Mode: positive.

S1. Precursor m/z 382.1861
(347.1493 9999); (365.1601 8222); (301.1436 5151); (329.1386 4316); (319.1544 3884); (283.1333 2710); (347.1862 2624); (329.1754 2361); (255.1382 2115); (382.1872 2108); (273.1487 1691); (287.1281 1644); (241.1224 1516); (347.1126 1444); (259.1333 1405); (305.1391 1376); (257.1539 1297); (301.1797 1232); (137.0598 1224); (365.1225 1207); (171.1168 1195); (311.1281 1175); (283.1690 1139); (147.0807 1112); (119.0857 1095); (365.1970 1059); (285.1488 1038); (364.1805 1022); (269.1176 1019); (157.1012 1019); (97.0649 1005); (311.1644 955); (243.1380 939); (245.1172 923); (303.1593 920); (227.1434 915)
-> Ion C19H28NO7+, likely [M+NH4]+ of C19H24O7; structure open. Retention time: 333 s.
Peak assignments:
m/z 97.0649 C6H9O+
m/z 119.0857 C9H11+
m/z 137.0598 C8H9O2+
m/z 147.0807 C10H11O+
m/z 157.1012 C12H13+
m/z 171.1168 C13H15+
m/z 227.1434 C16H19O+
m/z 241.1224 C16H17O2+
m/z 243.1380 C16H19O2+
m/z 245.1172 C15H17O3+
m/z 255.1382 C17H19O2+
m/z 257.1539 C17H21O2+
m/z 259.1333 C16H19O3+
m/z 269.1176 C17H17O3+
m/z 273.1487 C17H21O3+
m/z 283.1333 C18H19O3+ (CH9NO4 lost)
m/z 285.1488 C18H21O3+ (CH7NO4 lost)
m/z 287.1281 C17H19O4+ (C2H9NO3 lost)
m/z 301.1436 C18H21O4+ (CH7NO3 lost)
m/z 303.1593 C18H23O4+ (CH5NO3 lost)
m/z 305.1391 C17H21O5+ (C2H7NO2 lost)
m/z 311.1281 C19H19O4+ (H9NO3 lost)
m/z 319.1544 C18H23O5+ (CH5NO2 lost)
m/z 329.1386 C19H21O5+ (2 H2O + NH3 lost)
m/z 347.1493 C19H23O6+ (H2O + NH3 lost)
m/z 365.1601 C19H25O7+ (NH3 lost)
m/z 382.1872 precursor

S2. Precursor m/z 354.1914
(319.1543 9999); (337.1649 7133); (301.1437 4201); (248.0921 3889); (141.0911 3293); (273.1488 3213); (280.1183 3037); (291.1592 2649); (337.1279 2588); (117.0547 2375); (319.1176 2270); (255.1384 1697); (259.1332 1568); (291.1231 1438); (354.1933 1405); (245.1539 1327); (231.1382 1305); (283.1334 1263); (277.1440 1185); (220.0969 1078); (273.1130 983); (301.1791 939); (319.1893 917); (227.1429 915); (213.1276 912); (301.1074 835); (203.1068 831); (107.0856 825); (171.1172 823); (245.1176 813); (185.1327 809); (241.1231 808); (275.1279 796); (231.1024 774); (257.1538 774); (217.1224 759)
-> The ion is C18H28NO6+. Retention time: 338 s.
Peak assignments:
m/z 107.0856 C8H11+
m/z 117.0547 C5H9O3+
m/z 141.0911 C8H13O2+
m/z 171.1172 C13H15+
m/z 185.1327 C14H17+
m/z 203.1068 C13H15O2+
m/z 213.1276 C15H17O+
m/z 217.1224 C14H17O2+
m/z 220.0969 C12H14NO3+
m/z 227.1429 C16H19O+
m/z 231.1382 C15H19O2+
m/z 241.1231 C16H17O2+
m/z 245.1176 C15H17O3+
m/z 245.1539 C16H21O2+
m/z 255.1384 C17H19O2+ (CH9NO4 lost)
m/z 257.1538 C17H21O2+ (CH7NO4 lost)
m/z 259.1332 C16H19O3+ (C2H9NO3 lost)
m/z 273.1130 C16H17O4+ (C2H11NO2 lost)
m/z 273.1488 C17H21O3+ (CH7NO3 lost)
m/z 275.1279 C16H19O4+ (C2H9NO2 lost)
m/z 277.1440 C16H21O4+ (C2H7NO2 lost)
m/z 280.1183 C14H18NO5+ (C4H10O lost)
m/z 283.1334 C18H19O3+ (H9NO3 lost)
m/z 291.1231 C16H19O5+ (C2H9NO lost)
m/z 291.1592 C17H23O4+ (CH5NO2 lost)
m/z 301.1437 C18H21O4+ (2 H2O + NH3 lost)
m/z 319.1543 C18H23O5+ (H2O + NH3 lost)
m/z 337.1649 C18H25O6+ (NH3 lost)
m/z 354.1933 precursor

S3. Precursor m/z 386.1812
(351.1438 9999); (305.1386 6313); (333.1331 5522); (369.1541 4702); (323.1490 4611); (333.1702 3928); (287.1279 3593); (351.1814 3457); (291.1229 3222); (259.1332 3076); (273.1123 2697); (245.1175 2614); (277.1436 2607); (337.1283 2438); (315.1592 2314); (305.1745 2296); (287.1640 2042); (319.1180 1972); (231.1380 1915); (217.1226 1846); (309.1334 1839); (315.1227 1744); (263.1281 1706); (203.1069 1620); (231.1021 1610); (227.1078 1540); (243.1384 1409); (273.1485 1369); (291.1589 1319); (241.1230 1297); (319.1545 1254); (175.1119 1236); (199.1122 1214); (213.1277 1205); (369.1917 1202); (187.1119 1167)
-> Ion C18H28NO8+, likely [M+NH4]+ of C18H24O8; structure open. Retention time: 337 s.
Peak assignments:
m/z 175.1119 C12H15O+
m/z 187.1119 C13H15O+
m/z 199.1122 C14H15O+
m/z 203.1069 C13H15O2+
m/z 213.1277 C15H17O+
m/z 217.1226 C14H17O2+
m/z 227.1078 C15H15O2+
m/z 231.1380 C15H19O2+
m/z 241.1230 C16H17O2+
m/z 243.1384 C16H19O2+
m/z 245.1175 C15H17O3+
m/z 259.1332 C16H19O3+
m/z 263.1281 C15H19O4+
m/z 273.1123 C16H17O4+
m/z 273.1485 C17H21O3+
m/z 277.1436 C16H21O4+
m/z 287.1279 C17H19O4+ (CH9NO4 lost)
m/z 291.1229 C16H19O5+ (C2H9NO3 lost)
m/z 291.1589 C17H23O4+ (CH5NO4 lost)
m/z 305.1386 C17H21O5+ (CH7NO3 lost)
m/z 309.1334 C16H21O6+ (C2H7NO2 lost)
m/z 315.1227 C18H19O5+ (H9NO3 lost)
m/z 319.1180 C17H19O6+ (CH9NO2 lost)
m/z 323.1490 C17H23O6+ (CH5NO2 lost)
m/z 333.1331 C18H21O6+ (2 H2O + NH3 lost)
m/z 337.1283 C17H21O7+ (CH7NO lost)
m/z 351.1438 C18H23O7+ (H2O + NH3 lost)
m/z 369.1541 C18H25O8+ (NH3 lost)

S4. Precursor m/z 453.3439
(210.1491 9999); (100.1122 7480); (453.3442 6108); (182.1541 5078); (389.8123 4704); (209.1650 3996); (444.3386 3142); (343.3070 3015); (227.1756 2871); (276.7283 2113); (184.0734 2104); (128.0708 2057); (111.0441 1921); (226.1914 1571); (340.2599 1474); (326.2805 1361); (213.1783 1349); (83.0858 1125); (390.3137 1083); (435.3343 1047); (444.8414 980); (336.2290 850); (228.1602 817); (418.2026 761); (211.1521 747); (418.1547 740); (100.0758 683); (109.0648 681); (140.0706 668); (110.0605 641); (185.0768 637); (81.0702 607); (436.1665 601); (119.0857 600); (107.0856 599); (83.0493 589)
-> The ion is C24H45N4O4+. Likely class: Lactams. Retention time: 340 s.
Peak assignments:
m/z 81.0702 C6H9+
m/z 83.0493 C5H7O+
m/z 83.0858 C6H11+
m/z 100.0758 C5H10NO+
m/z 100.1122 C6H14N+
m/z 107.0856 C8H11+
m/z 109.0648 C7H9O+
m/z 110.0605 C6H8NO+
m/z 111.0441 C6H7O2+
m/z 119.0857 C9H11+
m/z 128.0708 C6H10NO2+
m/z 140.0706 C7H10NO2+
m/z 182.1541 C11H20NO+
m/z 184.0734 C9H12O4+•
m/z 209.1650 C12H21N2O+
m/z 210.1491 C12H20NO2+
m/z 226.1914 C12H24N3O+
m/z 227.1756 C12H23N2O2+
m/z 228.1602 C12H22NO3+
m/z 326.2805 C18H36N3O2+
m/z 336.2290 C18H30N3O3+
m/z 340.2599 C18H34N3O3+
m/z 343.3070 C18H39N4O2+
m/z 435.3343 C24H43N4O3+ (H2O lost)
m/z 453.3442 precursor

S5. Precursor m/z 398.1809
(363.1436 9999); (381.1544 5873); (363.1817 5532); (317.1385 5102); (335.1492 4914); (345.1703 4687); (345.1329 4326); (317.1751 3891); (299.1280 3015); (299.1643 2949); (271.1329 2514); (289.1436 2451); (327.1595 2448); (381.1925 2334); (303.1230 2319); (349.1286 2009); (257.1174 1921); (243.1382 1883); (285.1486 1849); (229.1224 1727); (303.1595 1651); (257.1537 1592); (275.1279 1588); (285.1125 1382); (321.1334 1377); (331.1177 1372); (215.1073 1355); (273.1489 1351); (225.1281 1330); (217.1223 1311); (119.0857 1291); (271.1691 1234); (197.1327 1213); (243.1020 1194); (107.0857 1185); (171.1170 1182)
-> Ion C19H28NO8+, likely [M+NH4]+ of C19H24O8; structure open. Retention time: 338 s.
Peak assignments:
m/z 107.0857 C8H11+
m/z 119.0857 C9H11+
m/z 171.1170 C13H15+
m/z 197.1327 C15H17+
m/z 215.1073 C14H15O2+
m/z 217.1223 C14H17O2+
m/z 225.1281 C16H17O+
m/z 229.1224 C15H17O2+
m/z 243.1382 C16H19O2+
m/z 257.1174 C16H17O3+
m/z 257.1537 C17H21O2+
m/z 271.1329 C17H19O3+
m/z 271.1691 C18H23O2+
m/z 273.1489 C17H21O3+
m/z 275.1279 C16H19O4+
m/z 285.1125 C17H17O4+
m/z 285.1486 C18H21O3+
m/z 289.1436 C17H21O4+
m/z 299.1280 C18H19O4+ (CH9NO4 lost)
m/z 303.1230 C17H19O5+ (C2H9NO3 lost)
m/z 303.1595 C18H23O4+ (CH5NO4 lost)
m/z 317.1385 C18H21O5+ (CH7NO3 lost)
m/z 321.1334 C17H21O6+ (C2H7NO2 lost)
m/z 331.1177 C18H19O6+ (CH9NO2 lost)
m/z 335.1492 C18H23O6+ (CH5NO2 lost)
m/z 345.1329 C19H21O6+ (2 H2O + NH3 lost)
m/z 349.1286 C18H21O7+ (CH7NO lost)
m/z 363.1436 C19H23O7+ (H2O + NH3 lost)
m/z 381.1544 C19H25O8+ (NH3 lost)

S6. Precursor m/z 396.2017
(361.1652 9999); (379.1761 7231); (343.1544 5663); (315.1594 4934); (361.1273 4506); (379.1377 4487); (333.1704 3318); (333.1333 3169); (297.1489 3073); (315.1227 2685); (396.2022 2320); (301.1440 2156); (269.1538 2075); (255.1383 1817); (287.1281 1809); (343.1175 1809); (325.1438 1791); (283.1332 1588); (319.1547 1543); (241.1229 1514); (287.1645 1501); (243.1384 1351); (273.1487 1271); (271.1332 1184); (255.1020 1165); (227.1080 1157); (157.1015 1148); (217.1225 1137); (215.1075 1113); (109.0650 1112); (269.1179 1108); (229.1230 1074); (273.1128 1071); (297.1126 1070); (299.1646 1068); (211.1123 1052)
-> Ion C20H30NO7+, likely [M+NH4]+ of C20H26O7; structure open. Retention time: 336 s.
Peak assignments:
m/z 109.0650 C7H9O+
m/z 157.1015 C12H13+
m/z 211.1123 C15H15O+
m/z 215.1075 C14H15O2+
m/z 217.1225 C14H17O2+
m/z 229.1230 C15H17O2+
m/z 243.1384 C16H19O2+
m/z 255.1383 C17H19O2+
m/z 269.1179 C17H17O3+
m/z 269.1538 C18H21O2+
m/z 271.1332 C17H19O3+
m/z 273.1487 C17H21O3+
m/z 283.1332 C18H19O3+
m/z 287.1281 C17H19O4+
m/z 287.1645 C18H23O3+
m/z 297.1126 C18H17O4+ (C2H13NO3 lost)
m/z 297.1489 C19H21O3+ (CH9NO4 lost)
m/z 299.1646 C19H23O3+ (CH7NO4 lost)
m/z 301.1440 C18H21O4+ (C2H9NO3 lost)
m/z 315.1227 C18H19O5+ (C2H11NO2 lost)
m/z 315.1594 C19H23O4+ (CH7NO3 lost)
m/z 319.1547 C18H23O5+ (C2H7NO2 lost)
m/z 325.1438 C20H21O4+ (H9NO3 lost)
m/z 333.1333 C18H21O6+ (C2H9NO lost)
m/z 333.1704 C19H25O5+ (CH5NO2 lost)
m/z 343.1544 C20H23O5+ (2 H2O + NH3 lost)
m/z 361.1652 C20H25O6+ (H2O + NH3 lost)
m/z 379.1761 C20H27O7+ (NH3 lost)
m/z 396.2022 precursor

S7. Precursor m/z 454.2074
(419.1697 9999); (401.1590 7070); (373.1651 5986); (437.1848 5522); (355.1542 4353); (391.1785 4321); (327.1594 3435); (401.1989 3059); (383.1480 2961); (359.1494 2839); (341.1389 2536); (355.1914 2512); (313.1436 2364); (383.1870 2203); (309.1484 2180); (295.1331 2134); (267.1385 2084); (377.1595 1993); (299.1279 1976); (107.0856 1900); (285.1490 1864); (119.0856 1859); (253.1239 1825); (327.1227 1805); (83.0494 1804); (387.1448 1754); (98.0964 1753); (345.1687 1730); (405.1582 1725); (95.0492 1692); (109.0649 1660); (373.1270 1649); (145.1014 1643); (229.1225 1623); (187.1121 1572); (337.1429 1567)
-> Ion C22H32NO9+, likely [M+NH4]+ of C22H28O9; structure open. Retention time: 333 s.
Peak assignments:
m/z 83.0494 C5H7O+
m/z 95.0492 C6H7O+
m/z 107.0856 C8H11+
m/z 109.0649 C7H9O+
m/z 119.0856 C9H11+
m/z 187.1121 C13H15O+
m/z 229.1225 C15H17O2+
m/z 285.1490 C18H21O3+
m/z 295.1331 C19H19O3+
m/z 309.1484 C20H21O3+
m/z 313.1436 C19H21O4+
m/z 327.1227 C19H19O5+
m/z 327.1594 C20H23O4+
m/z 337.1429 C21H21O4+
m/z 341.1389 C20H21O5+
m/z 355.1542 C21H23O5+ (CH9NO4 lost)
m/z 359.1494 C20H23O6+ (C2H9NO3 lost)
m/z 373.1651 C21H25O6+ (CH7NO3 lost)
m/z 377.1595 C20H25O7+ (C2H7NO2 lost)
m/z 387.1448 C21H23O7+ (CH9NO2 lost)
m/z 401.1590 C22H25O7+ (2 H2O + NH3 lost)
m/z 419.1697 C22H27O8+ (H2O + NH3 lost)

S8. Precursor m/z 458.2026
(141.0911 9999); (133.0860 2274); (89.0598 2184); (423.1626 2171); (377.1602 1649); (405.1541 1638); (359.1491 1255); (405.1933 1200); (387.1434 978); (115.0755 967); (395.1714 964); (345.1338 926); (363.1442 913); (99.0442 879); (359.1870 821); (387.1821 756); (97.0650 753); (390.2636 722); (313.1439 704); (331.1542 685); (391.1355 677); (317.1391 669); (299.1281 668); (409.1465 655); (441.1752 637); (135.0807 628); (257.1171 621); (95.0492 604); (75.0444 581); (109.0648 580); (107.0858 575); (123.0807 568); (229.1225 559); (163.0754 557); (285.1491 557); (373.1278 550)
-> Ion C21H32NO10+, likely [M+NH4]+ of C21H28O10; structure open. Retention time: 333 s.
Peak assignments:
m/z 75.0444 C3H7O2+
m/z 89.0598 C4H9O2+
m/z 95.0492 C6H7O+
m/z 97.0650 C6H9O+
m/z 99.0442 C5H7O2+
m/z 107.0858 C8H11+
m/z 109.0648 C7H9O+
m/z 115.0755 C6H11O2+
m/z 123.0807 C8H11O+
m/z 135.0807 C9H11O+
m/z 141.0911 C8H13O2+
m/z 163.0754 C10H11O2+
m/z 229.1225 C15H17O2+
m/z 285.1491 C18H21O3+
m/z 299.1281 C18H19O4+
m/z 313.1439 C19H21O4+
m/z 317.1391 C18H21O5+
m/z 331.1542 C19H23O5+
m/z 345.1338 C19H21O6+
m/z 359.1491 C20H23O6+ (CH9NO4 lost)
m/z 363.1442 C19H23O7+ (C2H9NO3 lost)
m/z 373.1278 C20H21O7+ (CH11NO3 lost)
m/z 377.1602 C20H25O7+ (CH7NO3 lost)
m/z 387.1434 C21H23O7+ (H9NO3 lost)
m/z 395.1714 C20H27O8+ (CH5NO2 lost)
m/z 405.1541 C21H25O8+ (2 H2O + NH3 lost)
m/z 441.1752 C21H29O10+ (NH3 lost)

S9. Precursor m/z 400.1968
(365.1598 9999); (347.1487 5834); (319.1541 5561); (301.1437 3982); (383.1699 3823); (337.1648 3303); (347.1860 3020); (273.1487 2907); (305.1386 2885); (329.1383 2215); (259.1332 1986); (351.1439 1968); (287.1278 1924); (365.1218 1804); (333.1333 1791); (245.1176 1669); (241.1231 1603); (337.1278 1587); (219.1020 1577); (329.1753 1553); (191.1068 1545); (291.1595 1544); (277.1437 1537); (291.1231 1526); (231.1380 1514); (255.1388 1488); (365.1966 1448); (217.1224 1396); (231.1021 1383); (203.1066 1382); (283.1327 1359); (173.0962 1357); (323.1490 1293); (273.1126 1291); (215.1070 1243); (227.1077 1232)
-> Ion C19H30NO8+, likely [M+NH4]+ of C19H26O8; structure open. Retention time: 338 s.
Peak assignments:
m/z 173.0962 C12H13O+
m/z 191.1068 C12H15O2+
m/z 203.1066 C13H15O2+
m/z 215.1070 C14H15O2+
m/z 217.1224 C14H17O2+
m/z 219.1020 C13H15O3+
m/z 231.1380 C15H19O2+
m/z 241.1231 C16H17O2+
m/z 255.1388 C17H19O2+
m/z 259.1332 C16H19O3+
m/z 273.1126 C16H17O4+
m/z 273.1487 C17H21O3+
m/z 277.1437 C16H21O4+
m/z 283.1327 C18H19O3+
m/z 287.1278 C17H19O4+
m/z 291.1231 C16H19O5+
m/z 291.1595 C17H23O4+
m/z 301.1437 C18H21O4+ (CH9NO4 lost)
m/z 305.1386 C17H21O5+ (C2H9NO3 lost)
m/z 319.1541 C18H23O5+ (CH7NO3 lost)
m/z 323.1490 C17H23O6+ (C2H7NO2 lost)
m/z 329.1383 C19H21O5+ (H9NO3 lost)
m/z 333.1333 C18H21O6+ (CH9NO2 lost)
m/z 337.1278 C17H21O7+ (C2H9NO lost)
m/z 337.1648 C18H25O6+ (CH5NO2 lost)
m/z 347.1487 C19H23O6+ (2 H2O + NH3 lost)
m/z 351.1439 C18H23O7+ (CH7NO lost)
m/z 365.1598 C19H25O7+ (H2O + NH3 lost)
m/z 383.1699 C19H27O8+ (NH3 lost)

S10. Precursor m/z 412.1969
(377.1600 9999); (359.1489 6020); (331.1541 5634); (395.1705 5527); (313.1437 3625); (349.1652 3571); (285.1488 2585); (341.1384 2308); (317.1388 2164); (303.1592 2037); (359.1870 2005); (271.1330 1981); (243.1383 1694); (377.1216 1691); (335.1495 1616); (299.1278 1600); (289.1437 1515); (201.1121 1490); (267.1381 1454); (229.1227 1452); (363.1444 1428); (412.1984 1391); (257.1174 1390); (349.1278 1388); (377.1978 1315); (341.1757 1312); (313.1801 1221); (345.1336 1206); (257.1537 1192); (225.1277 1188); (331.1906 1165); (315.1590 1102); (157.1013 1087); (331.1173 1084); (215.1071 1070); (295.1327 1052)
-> Ion C20H30NO8+, likely [M+NH4]+ of C20H26O8; structure open. Retention time: 334 s.
Peak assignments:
m/z 157.1013 C12H13+
m/z 201.1121 C10H17O4+
m/z 215.1071 C14H15O2+
m/z 225.1277 C16H17O+
m/z 229.1227 C15H17O2+
m/z 243.1383 C16H19O2+
m/z 257.1537 C17H21O2+
m/z 267.1381 C18H19O2+
m/z 271.1330 C17H19O3+
m/z 285.1488 C18H21O3+
m/z 289.1437 C17H21O4+
m/z 295.1327 C19H19O3+
m/z 299.1278 C18H19O4+
m/z 303.1592 C18H23O4+
m/z 313.1437 C19H21O4+ (CH9NO4 lost)
m/z 315.1590 C19H23O4+ (CH7NO4 lost)
m/z 317.1388 C18H21O5+ (C2H9NO3 lost)
m/z 331.1173 C18H19O6+ (C2H11NO2 lost)
m/z 331.1541 C19H23O5+ (CH7NO3 lost)
m/z 335.1495 C18H23O6+ (C2H7NO2 lost)
m/z 341.1384 C20H21O5+ (H9NO3 lost)
m/z 345.1336 C19H21O6+ (CH9NO2 lost)
m/z 349.1278 C18H21O7+ (C2H9NO lost)
m/z 349.1652 C19H25O6+ (CH5NO2 lost)
m/z 359.1489 C20H23O6+ (2 H2O + NH3 lost)
m/z 363.1444 C19H23O7+ (CH7NO lost)
m/z 377.1600 C20H25O7+ (H2O + NH3 lost)
m/z 395.1705 C20H27O8+ (NH3 lost)
m/z 412.1984 precursor

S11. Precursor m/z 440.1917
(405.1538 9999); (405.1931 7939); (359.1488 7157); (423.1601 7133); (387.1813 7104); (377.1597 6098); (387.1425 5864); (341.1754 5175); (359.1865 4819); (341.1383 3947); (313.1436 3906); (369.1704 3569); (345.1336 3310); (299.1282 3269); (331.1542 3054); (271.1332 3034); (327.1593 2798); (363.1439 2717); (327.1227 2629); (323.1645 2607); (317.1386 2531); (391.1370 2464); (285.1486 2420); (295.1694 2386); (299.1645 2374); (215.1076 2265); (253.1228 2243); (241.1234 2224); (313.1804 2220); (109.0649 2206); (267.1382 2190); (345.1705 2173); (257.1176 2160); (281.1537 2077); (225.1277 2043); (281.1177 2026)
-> Ion C21H30NO9+, likely [M+NH4]+ of C21H26O9; structure open. Retention time: 339 s.
Peak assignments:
m/z 109.0649 C7H9O+
m/z 215.1076 C14H15O2+
m/z 225.1277 C16H17O+
m/z 241.1234 C16H17O2+
m/z 257.1176 C16H17O3+
m/z 267.1382 C18H19O2+
m/z 271.1332 C17H19O3+
m/z 281.1177 C18H17O3+
m/z 281.1537 C19H21O2+
m/z 285.1486 C18H21O3+
m/z 295.1694 C20H23O2+
m/z 299.1282 C18H19O4+
m/z 299.1645 C19H23O3+
m/z 313.1436 C19H21O4+
m/z 313.1804 C20H25O3+
m/z 317.1386 C18H21O5+
m/z 327.1227 C19H19O5+
m/z 327.1593 C20H23O4+
m/z 331.1542 C19H23O5+
m/z 341.1383 C20H21O5+ (CH9NO4 lost)
m/z 345.1336 C19H21O6+ (C2H9NO3 lost)
m/z 345.1705 C20H25O5+ (CH5NO4 lost)
m/z 359.1488 C20H23O6+ (CH7NO3 lost)
m/z 363.1439 C19H23O7+ (C2H7NO2 lost)
m/z 377.1597 C20H25O7+ (CH5NO2 lost)
m/z 405.1538 C21H25O8+ (H2O + NH3 lost)

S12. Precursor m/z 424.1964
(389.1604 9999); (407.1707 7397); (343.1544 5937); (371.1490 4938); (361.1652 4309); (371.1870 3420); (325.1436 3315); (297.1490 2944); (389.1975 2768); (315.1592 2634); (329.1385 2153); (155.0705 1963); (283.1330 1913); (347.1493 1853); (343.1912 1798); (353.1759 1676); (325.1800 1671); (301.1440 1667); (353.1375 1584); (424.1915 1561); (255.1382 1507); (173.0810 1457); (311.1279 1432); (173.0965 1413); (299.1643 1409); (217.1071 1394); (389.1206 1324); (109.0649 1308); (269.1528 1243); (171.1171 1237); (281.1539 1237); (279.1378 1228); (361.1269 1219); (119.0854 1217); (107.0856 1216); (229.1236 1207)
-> Ion C21H30NO8+, likely [M+NH4]+ of C21H26O8; structure open. Retention time: 335 s.
Peak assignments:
m/z 107.0856 C8H11+
m/z 109.0649 C7H9O+
m/z 119.0854 C9H11+
m/z 155.0705 C8H11O3+
m/z 171.1171 C13H15+
m/z 173.0810 C8H13O4+
m/z 173.0965 C12H13O+
m/z 217.1071 C10H17O5+
m/z 255.1382 C17H19O2+
m/z 279.1378 C19H19O2+
m/z 281.1539 C19H21O2+
m/z 283.1330 C18H19O3+
m/z 297.1490 C19H21O3+
m/z 299.1643 C19H23O3+
m/z 301.1440 C18H21O4+
m/z 311.1279 C19H19O4+
m/z 315.1592 C19H23O4+
m/z 325.1436 C20H21O4+ (CH9NO4 lost)
m/z 329.1385 C19H21O5+ (C2H9NO3 lost)
m/z 343.1544 C20H23O5+ (CH7NO3 lost)
m/z 347.1493 C19H23O6+ (C2H7NO2 lost)
m/z 361.1652 C20H25O6+ (CH5NO2 lost)
m/z 371.1490 C21H23O6+ (2 H2O + NH3 lost)
m/z 389.1604 C21H25O7+ (H2O + NH3 lost)
m/z 407.1707 C21H27O8+ (NH3 lost)

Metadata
Source given for the study: Ocean Environmental Samples
Mass spectrometer: Q Exactive
Study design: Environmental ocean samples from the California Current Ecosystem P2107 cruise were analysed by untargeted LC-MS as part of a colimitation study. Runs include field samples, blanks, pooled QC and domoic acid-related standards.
Run details: method: Q Exactive
Data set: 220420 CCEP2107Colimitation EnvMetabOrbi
